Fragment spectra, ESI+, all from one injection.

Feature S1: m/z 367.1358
{367.1360, 100%}[C16H24NaO8+ (precursor)] {281.0992, 76%}[C12H18NaO6+ (loss of C4H6O2)] {195.0625, 43%}[C8H12NaO4+] {213.0734, 1%} {109.0261, 1%} {151.0753, 1%}
Assignment: The ion is C16H24NaO8+. Estimated probability 0.97. Retention time: 12.8 min.

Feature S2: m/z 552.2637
{69.0331, 100%}[C4H5O+] {155.0699, 39%}[C8H11O3+] {534.3768, 36%} {264.1950, 25%}[C16H26NO2+] {87.0436, 23%}[C4H7O2+] {292.1892, 22%}[C17H26NO3+] {156.1014, 21%}[C8H14NO2+] {282.2064, 19%}[C16H28NO3+] {186.1117, 19%}[C9H16NO3+] {516.3709, 18%} {184.0736, 16%} {173.0802, 13%}[C8H13O4+] {310.1997, 12%}[C17H28NO4+] {112.0751, 12%} {236.1631, 9%}[C14H22NO2+] {95.0851, 8%}[C7H11+] {498.3513, 8%} {208.1683, 7%}[C13H22NO+] {121.1008, 7%}[C9H13+] {102.0542, 7%} {262.1781, 7%} {478.3510, 7%} {119.0846, 6%}[C9H11+] {105.0699, 6%}[C8H9+]
Assignment: The ion is C24H42NO13+. Another ion of the same compound would help confirm this. Estimated probability 0.97. Retention time: 13.3 min.

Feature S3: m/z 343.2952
{240.2320, 100%}[C15H30NO+] {241.2353, 16%} {328.1921, 5%} {329.2000, 5%} {327.1853, 5%} {313.1696, 3%} {183.1741, 2%} {314.1736, 1%}
Assignment: The ion is C19H39N2O3+. Estimated probability 1.00. Retention time: 13.8 min.

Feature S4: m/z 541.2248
{541.2246, 100%}[C24H38NaO12+ (precursor)] {455.1880, 43%}[C20H32NaO10+ (loss of C4H6O2)] {309.1305, 13%}[C14H22NaO6+] {255.0839, 11%}[C10H16NaO6+] {287.1486, 9%}[C14H23O6+] {456.1916, 7%} {351.1417, 6%} {59.0489, 5%}[C3H7O+] {327.1415, 5%}[C14H24NaO7+] {437.1791, 4%}[C22H29O9+] {369.1510, 4%}[C16H26NaO8+] {129.0544, 3%}[C6H9O3+] {117.0912, 2%}[C6H13O2+] {147.0645, 2%}[C6H11O4+] {205.0839, 2%}[C10H14NaO3+] {310.1339, 2%} {149.0228, 1%} {155.0704, 1%} {444.8122, 1%} {201.1119, 1%} {312.8998, 1%} {252.0674, 1%} {317.0949, 1%} {223.0947, 1%} {535.2408, 1%} {183.1031, 1%} {288.1513, 1%} {332.4011, 1%} {105.0922, 1%} {141.1807, 1%} {192.2164, 1%} {145.1014, 1%} {246.2752, 1%} {166.8484, 1%} {116.1467, 1%} {196.0245, 1%}
Assignment: C24H38NaO12+; most likely C24H38O12 as [M+Na]+. No structure assigned. Likely class: Carboxylic acids and derivatives. Estimated probability 0.96. Retention time: 14.3 min.

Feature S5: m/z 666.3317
{69.0331, 100%}[C4H5O+] {155.0699, 53%}[C8H11O3+] {87.0434, 21%}[C4H7O2+] {173.0798, 12%}[C8H13O4+] {210.9455, 6%} {458.1143, 6%} {419.8617, 6%} {364.1161, 6%}[C21H18NO5+] {207.7654, 6%} {300.7990, 6%} {330.9154, 5%} {172.7903, 5%} {354.1328, 5%}[C20H20NO5+] {145.9421, 5%} {259.0141, 5%} {228.8712, 5%} {57.9406, 5%} {367.9948, 5%} {369.1208, 5%}
Assignment: C30H52NO15+; most likely C30H48O15 as [M+NH4]+. No structure assigned. Likely class: Carboxylic acids and derivatives. Estimated probability 0.91. Retention time: 14.7 min.
Structure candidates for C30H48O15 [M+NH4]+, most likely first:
- CCOC(=O)CC(C)OC(=O)CC(C)OC(=O)CC(C)OC(=O)CC(C)OC(=O)CC(C)OC(=O)CC(C)OC(=O)CC(C)O (in silico) 0.17
- something else 0.83

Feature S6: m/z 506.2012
{149.0229, 100%}[C8H5O3+] {235.0959, 38%}[C13H15O4+] {193.0492, 36%}[C10H9O4+] {341.0635, 23%} {385.0917, 18%} {217.0848, 17%}[C13H13O3+] {427.1394, 13%} {323.1471, 10%}[C17H23O6+] {221.1149, 9%} {261.1099, 7%} {255.0855, 7%}[C12H15O6+] {491.2066, 7%} {105.0238, 7%} {63.9988, 6%} {253.1042, 6%} {411.8431, 6%} {261.1555, 6%} {135.1387, 6%} {173.8793, 6%} {370.2757, 6%} {62.9524, 6%} {162.8060, 6%} {189.1129, 6%} {95.0856, 6%}[C7H11+] {109.0557, 5%} {75.9612, 5%}
Assignment: C25H32NO10+; most likely C25H28O10 as [M+NH4]+. No structure assigned. Estimated probability 0.91. Retention time: 14.9 min.

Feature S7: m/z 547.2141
{547.2144, 100%}[C26H36NaO11+ (precursor)] {461.1414, 44%}[C21H26NaO10+ (loss of C5H10O)] {363.1414, 36%}[C17H24NaO7+] {323.1491, 27%} {193.0491, 16%}[C10H9O4+] {149.0232, 11%}[C8H5O3+] {217.0858, 9%}[C13H13O3+] {345.1297, 9%}[C17H22NaO6+] {255.0865, 9%}[C12H15O6+] {279.1223, 4%}[C15H19O5+] {459.1600, 4%}[C22H28NaO9+ (loss of C4H8O2)] {225.0728, 4%}[C9H14NaO5+] {261.1120, 3%}[C15H17O4+] {299.1816, 3%}[C14H28NaO5+] {341.0656, 3%} {89.0594, 3%}[C4H9O2+] {251.0535, 3%}[C12H11O6+] {293.1365, 2%} {257.0788, 2%} {69.0696, 2%}[C5H9+] {462.1491, 2%} {277.0672, 2%}[C12H14NaO6+] {133.1002, 2%}[C10H13+] {133.0854, 2%}[C6H13O3+] {67.9865, 2%} {342.2267, 2%} {385.0923, 1%} {290.1172, 1%} {119.0849, 1%} {131.9885, 1%} {135.0806, 1%} {121.1008, 1%} {69.0152, 1%} {404.2001, 1%} {485.1348, 1%} {107.0848, 1%}
Assignment: C26H36NaO11+; most likely C26H36O11 as [M+Na]+. No structure assigned. Estimated probability 0.91. Retention time: 14.9 min.

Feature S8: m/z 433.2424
{215.1272, 100%}[C11H19O4+] {129.0544, 60%}[C6H9O3+] {201.1124, 27%}[C10H17O4+] {111.0439, 25%}[C6H7O2+] {273.1700, 23%} {161.0806, 22%}[C7H13O4+] {390.2394, 18%} {147.0646, 15%}[C6H11O4+] {143.0699, 12%}[C7H11O3+] {97.0645, 9%}[C6H9O+] {121.0646, 9%}[C8H9O+] {101.0594, 9%}[C5H9O2+] {183.1014, 7%}[C10H15O3+] {133.1013, 7%}[C10H13+] {125.0964, 6%}[C8H13O+] {107.0854, 6%}[C8H11+] {109.0649, 6%}[C7H9O+] {227.1053, 5%}[C15H15O2+] {361.9254, 5%} {159.1161, 5%}[C12H15+] {149.0957, 4%}[C10H13O+] {171.1170, 4%}[C13H15+] {292.7258, 4%} {301.9010, 4%} {135.1163, 4%}[C10H15+] {403.3351, 4%} {280.8070, 4%} {376.3644, 4%} {111.9249, 4%} {268.1280, 4%} {50.9551, 3%} {55.9627, 3%} {51.9675, 3%}
Assignment: The ion is C21H37O9+. Estimated probability 0.98. Retention time: 15.2 min.

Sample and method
Source given for the study: environmental samples
Mass spectrometer: Q Exactive
Preparation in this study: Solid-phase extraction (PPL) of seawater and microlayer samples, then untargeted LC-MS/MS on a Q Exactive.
Setting: seaspray mesocosm
Material: dissolved organic matter
Extract: solid-phase extraction (PPL)
Title: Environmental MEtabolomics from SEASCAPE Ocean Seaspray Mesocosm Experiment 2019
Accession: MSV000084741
